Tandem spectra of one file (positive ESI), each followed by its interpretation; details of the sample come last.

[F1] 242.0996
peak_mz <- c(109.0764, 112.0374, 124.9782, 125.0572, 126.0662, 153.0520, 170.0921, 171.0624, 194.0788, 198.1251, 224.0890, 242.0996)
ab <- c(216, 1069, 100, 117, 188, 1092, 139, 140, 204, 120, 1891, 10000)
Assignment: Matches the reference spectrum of pantothenic acid. Formula C9H17NO5, ion [M+Na]+, structure CC(C)(CO)C(O)C(=O)NCCC(=O)O. Isomers are not excluded. Elutes at 196 s. CE 35.
Annotated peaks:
  242.0996 C9H17NNaO5+ precursor
  224.0890 C9H15NNaO4+ (H2O lost)
  194.0788 C8H13NNaO3+ (CH4O2 lost)
  171.0624 C6H12NaO4+ (C3H5NO lost)
  153.0520 C6H10NaO3+ (C3H7NO2 lost)
  125.0572 C5H10NaO2+ (C4H7NO3 lost)
  112.0374 C3H7NNaO2+ (C6H10O3 lost)

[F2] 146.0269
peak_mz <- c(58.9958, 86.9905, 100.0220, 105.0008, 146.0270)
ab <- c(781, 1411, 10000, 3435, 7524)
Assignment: Ion formula C5H8NO2S+; adduct and structure open. Elutes at 183 s. CE 35.
Annotated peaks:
  146.0270 C5H8NO2S+ precursor
  105.0008 C3H5O2S+ (C2H3N lost)
  100.0220 C4H6NS+ (CH2O2 lost)
  86.9905 C3H3OS+ (C2H5NO lost)
  58.9958 C2H3S+ (C3H5NO2 lost)

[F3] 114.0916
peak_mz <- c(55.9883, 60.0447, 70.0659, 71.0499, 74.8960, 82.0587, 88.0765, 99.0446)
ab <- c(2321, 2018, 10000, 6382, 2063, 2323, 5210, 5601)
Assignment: Ion formula C6H12NO+; adduct and structure open. Elutes at 173 s. CE 35.
Annotated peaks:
  88.0765 C4H10NO+ (C2H2 lost)
  71.0499 C4H7O+ (C2H5N lost)
  70.0659 C4H8N+ (C2H4O lost)
  60.0447 C2H6NO+ (C4H6 lost)

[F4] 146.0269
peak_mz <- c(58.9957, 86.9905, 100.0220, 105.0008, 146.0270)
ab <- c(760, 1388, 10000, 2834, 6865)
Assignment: Ion formula C5H8NO2S+; adduct and structure open. Elutes at 160 s. CE 35.
Annotated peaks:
  146.0270 C5H8NO2S+ precursor
  105.0008 C3H5O2S+ (C2H3N lost)
  100.0220 C4H6NS+ (CH2O2 lost)
  86.9905 C3H3OS+ (C2H5NO lost)
  58.9957 C2H3S+ (C3H5NO2 lost)

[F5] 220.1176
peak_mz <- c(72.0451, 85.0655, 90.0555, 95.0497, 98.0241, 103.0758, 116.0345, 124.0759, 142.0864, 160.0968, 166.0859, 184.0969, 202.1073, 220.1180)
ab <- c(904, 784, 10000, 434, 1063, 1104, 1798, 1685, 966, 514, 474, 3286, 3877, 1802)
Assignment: Neutral formula C9H17NO5 ([M+H]+); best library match pantothenic acid, SMILES CC(C)(CO)C(O)C(=O)NCCC(=O)O. Elutes at 183 s. CE 35.
Annotated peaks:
  220.1180 C9H18NO5+ precursor
  202.1073 C9H16NO4+ (H2O lost)
  184.0969 C9H14NO3+ (2 H2O lost)
  166.0859 C9H12NO2+ (3 H2O lost)
  160.0968 C7H14NO3+ (*CNC(=O)C(O)C(C)(C)CO)
  142.0864 C7H12NO2+ (C2H6O3 lost)
  124.0759 C7H10NO+ (C2H8O4 lost)
  116.0345 C4H6NO3+ (*C(=O)NCCC(=O)O)
  103.0758 C5H11O2+ (*C(O)C(C)(C)CO)
  98.0241 C4H4NO2+ (C5H14O3 lost)
  95.0497 C6H7O+ (C3H11NO4 lost)
  90.0555 C3H8NO2+ (C6H10O3 lost)
  85.0655 C5H9O+ (C4H9NO4 lost)
  72.0451 C3H6NO+ (C6H12O4 lost)

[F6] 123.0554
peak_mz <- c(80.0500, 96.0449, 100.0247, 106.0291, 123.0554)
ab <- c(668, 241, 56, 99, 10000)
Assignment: Nicotinamide, NC(=O)c1cccnc1; C6H6N2O, [M+H]+. No standard was run. Elutes at 170 s. CE 35.
Annotated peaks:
  123.0554 C6H7N2O+ precursor
  106.0291 C6H4NO+ (NH3 lost)
  96.0449 C5H6NO+ (HCN lost)
  80.0500 C5H6N+ (HNCO lost)
Ranked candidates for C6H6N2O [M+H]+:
  Nicotinamide, NC(=O)c1cccnc1: 91%
  something else: 9%

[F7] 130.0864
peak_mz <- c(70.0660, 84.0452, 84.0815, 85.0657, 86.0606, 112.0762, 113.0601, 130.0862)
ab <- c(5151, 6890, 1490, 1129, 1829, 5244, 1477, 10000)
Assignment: Ion formula C6H12NO2+; adduct and structure open. Elutes at 160 s. CE 35.
Annotated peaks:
  130.0862 C6H12NO2+ precursor
  113.0601 C6H9O2+ (NH3 lost)
  112.0762 C6H10NO+ (H2O lost)
  86.0606 C4H8NO+ (C2H4O lost)
  85.0657 C5H9O+ (CH3NO lost)
  84.0815 C5H10N+ (CH2O2 lost)
  84.0452 C4H6NO+ (C2H6O lost)
  70.0660 C4H8N+ (C2H4O2 lost)

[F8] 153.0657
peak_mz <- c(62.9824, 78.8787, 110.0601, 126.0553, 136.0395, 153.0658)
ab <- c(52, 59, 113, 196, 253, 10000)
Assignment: C7H9N2O2+; most likely C7H8N2O2 as [M+H]+. No structure assigned. Elutes at 186 s. CE 35.
Annotated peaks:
  153.0658 C7H9N2O2+ precursor
  136.0395 C7H6NO2+ (NH3 lost)
  126.0553 C6H8NO2+ (HCN lost)
  110.0601 C6H8NO+ (HNCO lost)
Ranked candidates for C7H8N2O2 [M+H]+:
  3,4,4a,6-tetrahydro-1H-cyclopenta[d]pyrimidine-2,5-dione, O=C1NCC2C(=O)CC=C2N1: 12%
  4-(hydroxyamino)benzamide, NC(=O)c1ccc(NO)cc1: 7%
  N1-Methyl-2-pyridone-5-carboxamide, Cn1cc(C(N)=O)ccc1=O: 7%
  something else: 74%

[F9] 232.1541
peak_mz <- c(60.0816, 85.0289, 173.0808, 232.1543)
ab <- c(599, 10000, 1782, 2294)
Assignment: CAR 4:0, C11H22NO4, [M]+ (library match). Elutes at 195 s. CE 35.
Annotated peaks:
  232.1543 C11H22NO4+ precursor
  173.0808 C8H13O4+ (C3H9N lost)
  85.0289 C4H5O2+ (C7H17NO2 lost)
  60.0816 C3H10N+ (C8H12O4 lost)

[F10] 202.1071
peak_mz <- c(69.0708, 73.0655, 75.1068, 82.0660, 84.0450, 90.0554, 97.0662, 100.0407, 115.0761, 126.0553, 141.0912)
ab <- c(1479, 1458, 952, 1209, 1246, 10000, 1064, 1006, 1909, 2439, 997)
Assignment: Ion formula C9H16NO4+; adduct and structure open. Elutes at 192 s. CE 35.
Annotated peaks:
  141.0912 C8H13O2+ (CH3NO2 lost)
  126.0553 C6H8NO2+ (C3H8O2 lost)
  115.0761 C6H11O2+ (C3H5NO2 lost)
  90.0554 C3H8NO2+ (C6H8O2 lost)
  84.0450 C4H6NO+ (C5H10O3 lost)
  82.0660 C5H8N+ (C4H8O4 lost)
  73.0655 C4H9O+ (C5H7NO3 lost)
  69.0708 C5H9+ (C4H7NO4 lost)

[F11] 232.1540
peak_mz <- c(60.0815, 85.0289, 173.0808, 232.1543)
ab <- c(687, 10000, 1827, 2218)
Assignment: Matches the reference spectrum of CAR 4:0: C11H22NO4, ion [M]+. Elutes at 170 s. CE 35.
Annotated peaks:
  232.1543 C11H22NO4+ precursor
  173.0808 C8H13O4+ (C3H9N lost)
  85.0289 C4H5O2+ (C7H17NO2 lost)
  60.0815 C3H10N+ (C8H12O4 lost)

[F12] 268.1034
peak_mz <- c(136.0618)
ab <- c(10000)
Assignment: Ion formula C10H14N5O4+; adduct and structure open. Elutes at 192 s. CE 35.
Annotated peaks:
  136.0618 C5H6N5+ (C5H8O4 lost)
Ranked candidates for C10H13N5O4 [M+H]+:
  Adenosine, Nc1ncnc2c1ncn2C1OC(CO)C(O)C1O: 27%
  2-(hydroxymethyl)-5-(2-imino-1H-purin-9-yl)oxolane-3,4-diol, N=c1nc2c(c[nH]1)ncn2C1OC(CO)C(O)C1O: 6%
  2-(6-aminopurin-9-yl)-5-methoxyoxolane-3,4-diol, COC1OC(n2cnc3c(N)ncnc32)C(O)C1O: 3%
  something else: 64%

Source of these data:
Organism: Mus musculus
MS platform: Thermo Q Exactive Orbitrap
Preparation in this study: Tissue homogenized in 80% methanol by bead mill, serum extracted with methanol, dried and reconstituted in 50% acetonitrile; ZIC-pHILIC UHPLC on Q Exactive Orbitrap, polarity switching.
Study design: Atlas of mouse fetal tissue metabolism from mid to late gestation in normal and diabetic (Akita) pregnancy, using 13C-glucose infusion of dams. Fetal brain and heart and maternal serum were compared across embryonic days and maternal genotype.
Sample: genotype: wild type dam; material: fetal brain; treatment: 13C-glucose infusion of dam for 3 hours; time: embryonic day 15; health: normal pregnancy (euglycemic)
Title: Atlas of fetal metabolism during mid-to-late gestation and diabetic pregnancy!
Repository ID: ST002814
